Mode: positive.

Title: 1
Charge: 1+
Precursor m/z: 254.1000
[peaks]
172.0976; I=999 "C8H14NO3+ (C2H3NaO2 lost)"
173.1020; I=134
186.1125; I=50 "C9H16NO3+ (CHNaO2 lost)"
194.0808; I=102 "C10H12NO3+ (H5NaO2 lost)"
220.0790; I=42
238.0844; I=40
254.0996; I=242 "C10H17NNaO5+ precursor"
//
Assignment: C10H17NNaO5+; most likely C10H17NO5 as [M+Na]+. No structure assigned. Likely class: Carboxylic acids and derivatives. Observed at 11.0 min.
Ranked candidates for C10H17NO5 [M+Na]+: 2-[acetyl(2-acetyloxyethyl)amino]ethyl acetate, CC(=O)OCCN(CCOC(C)=O)C(C)=O 0.42 | (2-acetamido-3-acetyloxybutyl) acetate, CC(=O)NC(COC(C)=O)C(C)OC(C)=O 0.04 | CC(=O)OCC(COC(C)=O)N(C)C(C)=O (in silico) 0.03 | none of these 0.51

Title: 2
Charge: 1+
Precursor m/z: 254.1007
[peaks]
112.0750; I=43 "C6H10NO+"
172.0976; I=999 "C8H14NO3+ (C2H3NaO2 lost)"
173.0974; I=130
186.1114; I=68 "C9H16NO3+ (CHNaO2 lost)"
194.0812; I=62 "C10H12NO3+ (H5NaO2 lost)"
254.1005; I=335 "C10H17NNaO5+ precursor"
//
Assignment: C10H17NNaO5+; most likely C10H17NO5 as [M+Na]+. No structure assigned. Observed at 12.0 min.
Ranked candidates for C10H17NO5 [M+Na]+: 2-[acetyl(2-acetyloxyethyl)amino]ethyl acetate, CC(=O)OCCN(CCOC(C)=O)C(C)=O 0.42 | (2-acetamido-3-acetyloxybutyl) acetate, CC(=O)NC(COC(C)=O)C(C)OC(C)=O 0.04 | CC(=O)OCC(COC(C)=O)N(C)C(C)=O (in silico) 0.03 | none of these 0.51

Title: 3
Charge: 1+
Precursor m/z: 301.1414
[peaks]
95.0499; I=22 "C6H7O+"
105.0680; I=41
107.0842; I=34
117.0697; I=29 "C9H9+"
119.0806; I=24
133.1018; I=30 "C10H13+"
135.1151; I=35
137.0969; I=28 "C9H13O+"
145.0997; I=64
149.1339; I=23
157.1022; I=49
159.1174; I=52 "C12H15+"
163.1097; I=40 "C9H16NaO+"
163.1456; I=30
165.9786; I=35
166.9800; I=31
169.1008; I=20 "C13H13+"
173.1308; I=44
175.1469; I=30 "C13H19+"
179.1444; I=21
183.1159; I=24 "C14H15+"
185.1332; I=33 "C14H17+"
189.1677; I=31
199.1462; I=44
201.1625; I=67
203.1410; I=25 "C12H20NaO+ (C4H2O3 lost)"
215.1443; I=22 "C15H19O+ (CH3NaO3 lost)"
217.1588; I=27 "C15H21O+ (CHNaO3 lost)"
241.1540; I=46
245.0801; I=48
284.0387; I=24
284.2122; I=32
285.2238; I=46
299.0633; I=33
299.2000; I=36
301.1401; I=999 "C16H22NaO4+ precursor"
//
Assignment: The ion is C16H22NaO4+. Observed at 6.1 min.

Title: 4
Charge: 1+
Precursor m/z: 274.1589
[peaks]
93.0639; I=7
103.0533; I=34 "C8H7+"
105.0707; I=110 "C8H9+"
106.0705; I=12
116.0584; I=7
120.0803; I=10
131.0856; I=22
135.0428; I=48
153.0546; I=18
154.0773; I=21
160.0964; I=8
161.1000; I=8
165.0687; I=47 "C13H9+"
166.0748; I=13
167.0753; I=17
170.0942; I=13
179.0857; I=6
180.0815; I=32 "C13H10N+ (C7H10 lost)"
181.0895; I=28
181.1230; I=12
182.0965; I=601 "C13H12N+ (C7H8 lost)"
183.0987; I=107
184.1004; I=16
191.1388; I=9
196.1134; I=18
197.1163; I=13
198.1278; I=8
274.1593; I=999 "C20H20N+ precursor"
//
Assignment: C20H20N+; most likely C20H19N as [M+H]+. No structure assigned. Likely class: Benzene and substituted derivatives. Observed at 6.9 min.

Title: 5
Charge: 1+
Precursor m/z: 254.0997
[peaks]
112.0755; I=61 "C6H10NO+"
172.0966; I=999 "C8H14NO3+ (C2H3NaO2 lost)"
173.0982; I=137
186.1097; I=45
194.0789; I=84 "C8H13NNaO3+ (C2H4O2 lost)"
218.0621; I=77
252.1271; I=41
254.1003; I=259 "C10H17NNaO5+ precursor"
//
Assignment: C10H17NNaO5+; most likely C10H17NO5 as [M+Na]+. No structure assigned. Likely class: Carboxylic acids and derivatives. Observed at 10.5 min.
Ranked candidates for C10H17NO5 [M+Na]+: 2-[acetyl(2-acetyloxyethyl)amino]ethyl acetate, CC(=O)OCCN(CCOC(C)=O)C(C)=O 0.42 | (2-acetamido-3-acetyloxybutyl) acetate, CC(=O)NC(COC(C)=O)C(C)OC(C)=O 0.04 | CC(=O)OCC(COC(C)=O)N(C)C(C)=O (in silico) 0.03 | none of these 0.51

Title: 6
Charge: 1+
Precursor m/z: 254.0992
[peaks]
172.0959; I=999 "C8H14NO3+ (C2H3NaO2 lost)"
173.1010; I=54
194.0770; I=150
238.0830; I=74
254.0981; I=339 "C10H17NNaO5+ precursor"
//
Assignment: C10H17NNaO5+; most likely C10H17NO5 as [M+Na]+. No structure assigned. Observed at 10.0 min.
Ranked candidates for C10H17NO5 [M+Na]+: 2-[acetyl(2-acetyloxyethyl)amino]ethyl acetate, CC(=O)OCCN(CCOC(C)=O)C(C)=O 0.42 | (2-acetamido-3-acetyloxybutyl) acetate, CC(=O)NC(COC(C)=O)C(C)OC(C)=O 0.04 | CC(=O)OCC(COC(C)=O)N(C)C(C)=O (in silico) 0.03 | none of these 0.51

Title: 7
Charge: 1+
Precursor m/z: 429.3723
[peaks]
109.1014; I=50 "C8H13+"
119.0836; I=70
149.0964; I=99 "C10H13O+"
159.1186; I=65
163.0702; I=75
163.1115; I=124 "C11H15O+"
165.0901; I=718 "C10H13O2+"
173.0945; I=155
173.1319; I=52 "C13H17+"
176.1131; I=71
177.0903; I=212 "C11H13O2+"
178.0934; I=69
179.1080; I=50
190.1022; I=49
191.1066; I=114 "C12H15O2+"
201.1311; I=84
203.1063; I=49 "C13H15O2+"
205.1212; I=156 "C13H17O2+"
219.1386; I=116 "C14H19O2+"
233.1520; I=67 "C15H21O2+"
233.1910; I=48 "C16H25O+"
401.3545; I=48
411.3610; I=71 "C29H47O+ (H2O lost)"
429.3734; I=999 "C29H49O2+ precursor"
//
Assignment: The ion is C29H49O2+. Observed at 11.2 min.

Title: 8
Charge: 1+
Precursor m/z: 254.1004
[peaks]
112.0747; I=28
172.0960; I=999 "C8H14NO3+ (C2H3NaO2 lost)"
173.0992; I=149
186.1115; I=69 "C9H16NO3+ (CHNaO2 lost)"
194.0769; I=127
238.0879; I=65
254.0992; I=219 "C10H17NNaO5+ precursor"
//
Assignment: C10H17NNaO5+; most likely C10H17NO5 as [M+Na]+. No structure assigned. Observed at 11.0 min.
Ranked candidates for C10H17NO5 [M+Na]+: 2-[acetyl(2-acetyloxyethyl)amino]ethyl acetate, CC(=O)OCCN(CCOC(C)=O)C(C)=O 0.42 | (2-acetamido-3-acetyloxybutyl) acetate, CC(=O)NC(COC(C)=O)C(C)OC(C)=O 0.04 | CC(=O)OCC(COC(C)=O)N(C)C(C)=O (in silico) 0.03 | none of these 0.51

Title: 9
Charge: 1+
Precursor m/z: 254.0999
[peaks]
158.0799; I=29
172.0965; I=999 "C8H14NO3+ (C2H3NaO2 lost)"
173.1017; I=151
174.1002; I=30
186.1154; I=43
194.0802; I=62 "C10H12NO3+ (H5NaO2 lost)"
254.0998; I=279 "C10H17NNaO5+ precursor"
//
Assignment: C10H17NNaO5+; most likely C10H17NO5 as [M+Na]+. No structure assigned. Observed at 11.5 min.
Ranked candidates for C10H17NO5 [M+Na]+: 2-[acetyl(2-acetyloxyethyl)amino]ethyl acetate, CC(=O)OCCN(CCOC(C)=O)C(C)=O 0.42 | (2-acetamido-3-acetyloxybutyl) acetate, CC(=O)NC(COC(C)=O)C(C)OC(C)=O 0.04 | CC(=O)OCC(COC(C)=O)N(C)C(C)=O (in silico) 0.03 | none of these 0.51

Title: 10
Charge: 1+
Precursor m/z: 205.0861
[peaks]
121.0276; I=155 "C7H5O2+ (C5H8O lost)"
148.0772; I=97
149.0226; I=999 "C8H5O3+ (C4H8 lost)"
150.0262; I=163
161.0966; I=58 "C11H13O+ (CO2 lost)"
172.1151; I=64
187.1483; I=87
//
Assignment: The ion is C12H13O3+. Observed at 6.2 min.
Ranked candidates for C12H14O4 [M+H-H2O]+: Monobutyl phthalate, CCCCOC(=O)c1ccccc1C(=O)O 0.41 | none of these 0.59

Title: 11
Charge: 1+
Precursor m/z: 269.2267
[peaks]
105.0683; I=60
107.0839; I=59
119.0844; I=112 "C9H11+"
128.0640; I=39
131.0871; I=117
133.1005; I=143 "C10H13+"
135.1155; I=59
142.0765; I=65 "C11H10+•"
143.0844; I=86 "C11H11+"
145.1020; I=64 "C11H13+"
146.1056; I=42
147.1147; I=124
149.1317; I=36 "C11H17+"
156.0919; I=70
157.1011; I=126 "C12H13+"
159.1148; I=84
161.1321; I=81 "C12H17+"
170.1070; I=46
171.1136; I=109
173.1328; I=76 "C13H17+ (C7H12 lost)"
175.1474; I=46 "C13H19+ (C7H10 lost)"
183.1151; I=72
185.1310; I=122
186.1333; I=39
189.1626; I=47 "C14H21+ (C6H8 lost)"
197.1324; I=76 "C15H17+ (C5H12 lost)"
199.1482; I=81 "C15H19+ (C5H10 lost)"
201.1631; I=46 "C15H21+ (C5H8 lost)"
211.1469; I=126 "C16H19+ (C4H10 lost)"
213.1619; I=127
214.1712; I=39 "C16H22+•"
226.1709; I=95 "C17H22+•"
227.1781; I=147 "C17H23+ (C3H6 lost)"
228.1775; I=47
229.2143; I=129
269.2261; I=999 "C20H29+ precursor"
//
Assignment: The ion is C20H29+. Observed at 7.6 min.

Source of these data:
Source: Cyanobacteria
Mass spectrometer: maXis
Study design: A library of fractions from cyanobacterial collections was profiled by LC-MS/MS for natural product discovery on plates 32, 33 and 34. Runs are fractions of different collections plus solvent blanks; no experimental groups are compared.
Data set: Cyanobacteria Plate 32 33 34
Keywords: cyanobacterial extracts
